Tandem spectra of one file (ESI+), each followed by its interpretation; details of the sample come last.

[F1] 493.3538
strong (>30%): 98.0968 [C6H12N+] 247.1809 [C15H23N2O+]
medium (5-30%): 70.0657 [C4H8N+]
Annotation: Ion formula C30H45N4O2+; adduct and structure open. Confidence 0.98. Elutes at 1.0 min. CE 57.
Possible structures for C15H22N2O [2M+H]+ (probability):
  mepivacaine, Cc1cccc(C)c1NC(=O)C1CCCCN1C: 0.30
  CCC(=O)N(c1ccccc1)C1CCN(C)CC1: 0.10
  7,15-diazatetracyclo[7.7.1.02,7.010,15]heptadec-2-en-8-one, O=C1C2CC(CN3CCCCC23)C2=CCCCN12: 0.04
  not listed: 0.56

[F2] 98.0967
strong (>30%): 70.0657 [C4H8N+ loss of C2H4] 98.0968 [precursor]
weak (<5%): 56.9428 68.0500 [C4H6N+ loss of C2H6] 72.9377 96.0814
Annotation: Ion formula C6H12N+; adduct and structure open. Confidence 0.98. Elutes at 1.1 min. CE 57.
Possible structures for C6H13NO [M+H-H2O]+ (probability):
  1-methylpiperidin-4-ol, CN1CCC(O)CC1: 0.07
  1-methylpiperidin-3-ol, CN1CCCC(O)C1: 0.04
  not listed: 0.89

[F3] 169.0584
strong (>30%): 70.0658 [C4H8N+ loss of CH2NNaO3] 169.0585 [precursor]
medium (5-30%): 82.0657 [C5H8N+ loss of H2NNaO3] 83.0730 100.0547 110.0971 126.0918 151.0869 152.0318 [C5H7NNaO3+ loss of NH3] 154.8359
Annotation: Ion C5H10N2NaO3+, likely [M+Na]+ of C5H10N2O3; structure open. Class: Carboxylic acids and derivatives. Confidence 0.94. Elutes at 1.3 min. CE 57.
Possible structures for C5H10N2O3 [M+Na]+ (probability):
  Glutamine, NC(=O)CCC(N)C(=O)O: 0.36
  4-Ureido-butyric acid, NC(=O)NCCCC(=O)O: 0.06
  not listed: 0.58

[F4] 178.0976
strong (>30%): 160.0870 [C9H10N3+ loss of H2O]
medium (5-30%): 105.0449 [C6H5N2+ loss of C3H7NO] 132.0558 [C7H6N3+ loss of C2H6O] 150.0663 [C7H8N3O+ loss of C2H4] 178.0981 [precursor]
weak (<5%): 88.0220
Annotation: Ion C9H12N3O+, likely [M+H]+ of C9H11N3O; structure open. Confidence 0.99. Elutes at 1.5 min. CE 57.
Possible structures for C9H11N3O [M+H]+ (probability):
  OCCCc1ncnc2[nH]ccc12 (in silico): 0.16
  not listed: 0.84

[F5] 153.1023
strong (>30%): 109.0763 [C6H9N2+ loss of C2H4O] 153.1023 [precursor]
medium (5-30%): 95.0608 [C5H7N2+ loss of C3H6O] 135.0920 [C8H11N2+ loss of H2O]
weak (<5%): 59.0497
Annotation: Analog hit: 3-(1H-imidazol-4-yl)-2-methylpropanoic acid | CC(Cc1cnc[nH]1)C(=O)O | [M+H]+ | delta -1.9793 | +CH2 -O. Likely C8H12N2O, observed as [M+H]+. The scaffold is a hypothesis. Elutes at 1.6 min. CE 57.

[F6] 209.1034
strong (>30%): 82.0530 110.0716 [C5H8N3+ loss of C4H5NO2] 209.1037 [precursor]
medium (5-30%): 81.0452 [C4H5N2+] 83.0609 [C4H7N2+] 93.0452 [C5H5N2+] 95.0607 [C5H7N2+] 136.0867 [C7H10N3+ loss of C2H3NO2] 166.0614 [C7H8N3O2+ loss of C2H5N] 181.1086 [C8H13N4O+ loss of CO] 192.0764 [C9H10N3O2+ loss of NH3]
weak (<5%): 56.0500 [C3H6N+] 169.8238
Annotation: Ion C9H13N4O2+, likely [M+H]+ of C9H12N4O2; structure open. Class: Carboxylic acids and derivatives. Confidence 0.95. Elutes at 2.3 min. CE 57.
Possible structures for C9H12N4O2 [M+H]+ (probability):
  3-(1H-imidazol-5-ylmethyl)-6-methylpiperazine-2,5-dione, CC1NC(=O)C(Cc2cnc[nH]2)NC1=O (in silico): 0.15
  CC1N=C(C(N)Cc2cnc[nH]2)OC1=O (in silico): 0.03
  not listed: 0.82

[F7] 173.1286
strong (>30%): 86.0969 [C5H12N+ loss of C3H5NO2]
medium (5-30%): 132.1021 [C6H14NO2+ loss of C2H3N]
Annotation: Ion formula C8H17N2O2+; adduct and structure open. Class: Carboxylic acids and derivatives. May be an in-source fragment. Confidence 0.99. Elutes at 2.3 min. CE 57.

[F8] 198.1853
strong (>30%): 198.1855 [precursor]
medium (5-30%): 55.0548 [C4H7+]
weak (<5%): 55.0184 [C3H3O+] 57.0705 [C4H9+] 67.0546 [C5H7+] 69.0704 [C5H9+] 79.0548 [C6H7+] 81.0703 [C6H9+] 83.0860 [C6H11+] 86.0608 [C4H8NO+] 93.0705 [C7H9+] 95.0857 [C7H11+] 96.0810 [C6H10N+] 97.0654 [C6H9O+] 97.1015 [C7H13+] 107.0859 [C8H11+ loss of C4H13NO] 121.1023 [C9H13+ loss of C3H11NO] 181.0613
Annotation: Ion C12H24NO+, likely [M+H]+ of C12H23NO; structure open. Confidence 0.76. Elutes at 2.3 min. CE 57.
Possible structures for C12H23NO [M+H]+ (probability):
  Azacyclotridecan-2-one, O=C1CCCCCCCCCCCN1: 0.30
  not listed: 0.70

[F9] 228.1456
strong (>30%): 141.1023 [C7H13N2O+ loss of C2H5N3O] 169.0972 [C8H13N2O2+ loss of CH5N3] 228.1456 [precursor]
medium (5-30%): 70.0657 [C4H8N+] 98.0604 [C5H8NO+] 99.0557 [C4H7N2O+] 211.1191 [C9H15N4O2+ loss of NH3]
weak (<5%): 60.0562 71.0609 [C3H7N2+] 96.0811 [C6H10N+]
Annotation: Ion formula C9H18N5O2+; adduct and structure open. Class: Carboxylic acids and derivatives. Confidence 1.00. Elutes at 2.4 min. CE 57.

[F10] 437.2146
strong (>30%): 110.0716 [C5H8N3+] 156.0770 [C6H10N3O2+] 437.2146 [precursor]
medium (5-30%): 56.0500 [C3H6N+] 69.0703 [C5H9+] 70.0657 [C4H8N+] 83.0609 [C4H7N2+] 84.0449 [C4H6NO+] 86.0969 [C5H12N+] 93.0451 [C5H5N2+]
weak (<5%): 95.0606 [C5H7N2+] 203.1023 [C8H15N2O4+] 419.2033
Annotation: Ion formula C19H29N6O6+; adduct and structure open. Confidence 0.96. Elutes at 2.6 min. CE 57.

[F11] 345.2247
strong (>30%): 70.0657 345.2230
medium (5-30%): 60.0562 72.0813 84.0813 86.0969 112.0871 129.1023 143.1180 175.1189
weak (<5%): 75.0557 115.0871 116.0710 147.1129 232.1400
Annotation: No annotation. Elutes at 2.8 min. CE 57.

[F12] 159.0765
strong (>30%): 70.0657 [C4H8N+ loss of C2H3NO3] 113.0713 [C5H9N2O+ loss of CH2O2]
medium (5-30%): 84.0449 [C4H6NO+ loss of C2H5NO2] 114.0553 [C5H8NO2+ loss of CH3NO] 159.0765 [precursor]
weak (<5%): 115.0870 [C5H11N2O+ loss of CO2]
Annotation: Ion formula C6H11N2O3+; adduct and structure open. Class: Carboxylic acids and derivatives. Confidence 1.00. Elutes at 2.8 min. CE 57.

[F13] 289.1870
strong (>30%): 84.0813 [C5H10N+] 129.1025 [C6H13N2O+] 147.1129 [C6H15N2O2+] 289.1870 [precursor]
medium (5-30%): 56.0501 [C3H6N+] 70.0657 [C4H8N+] 115.0869 [C5H11N2O+] 130.0866 [C6H12NO2+] 200.1398 [C9H18N3O2+ loss of C3H7NO2] 218.1505 [C9H20N3O3+ loss of C3H5NO]
Annotation: Ion C12H25N4O4+, likely [M+H]+ of C12H24N4O4; structure open. Confidence 0.98. Elutes at 3.0 min. CE 57.
Possible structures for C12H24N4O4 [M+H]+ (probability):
  alanylalanyllysine, CC(N)C(=O)NC(C)C(=O)NC(CCCCN)C(=O)O: 0.42
  not listed: 0.58

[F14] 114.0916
strong (>30%): 114.0917 [precursor]
medium (5-30%): 68.0500 [C4H6N+ loss of C2H6O] 69.0703 [C5H9+ loss of CH3NO] 72.9375 79.0547 [C6H7+ loss of H2O + NH3] 90.9482 96.0810 [C6H10N+ loss of H2O]
weak (<5%): 55.0548 [C4H7+ loss of C2H5NO] 72.0810 [C4H10N+ loss of C2H2O] 86.0606 [C4H8NO+ loss of C2H4] 97.0650 [C6H9O+ loss of NH3] 108.9588
Annotation: Ion formula C6H12NO+; adduct and structure open. Confidence 1.00. Elutes at 3.4 min. CE 57.

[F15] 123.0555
strong (>30%): 80.0499 [C5H6N+ loss of HNCO] 123.0556 [precursor]
medium (5-30%): 96.0449 [C5H6NO+ loss of HCN]
weak (<5%): 53.0392 [C4H5+ loss of C2H2N2O] 70.8785 78.0342 [C5H4N+ loss of CH3NO]
Annotation: Ion C6H7N2O+, likely [M+H]+ of C6H6N2O; structure open. Confidence 0.91. Elutes at 3.4 min. CE 57.
Possible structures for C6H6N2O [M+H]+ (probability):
  Nicotinamide, NC(=O)c1cccnc1: 0.41
  Isonicotinamide, NC(=O)c1ccncc1: 0.08
  not listed: 0.51

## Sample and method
Mass spectrometer: Thermo Q Exactive HF hybrid Orbitrap
Run details: medium: Brain Heart Infusion; treatment: Mepivacainehydrochloride; dose: 20 µM; run type: medium control; material: bacterial growth medium; chromatography: HILIC; ACQUITY UPLC BEH Amide (150 x 2.1mm,1.7um)
Data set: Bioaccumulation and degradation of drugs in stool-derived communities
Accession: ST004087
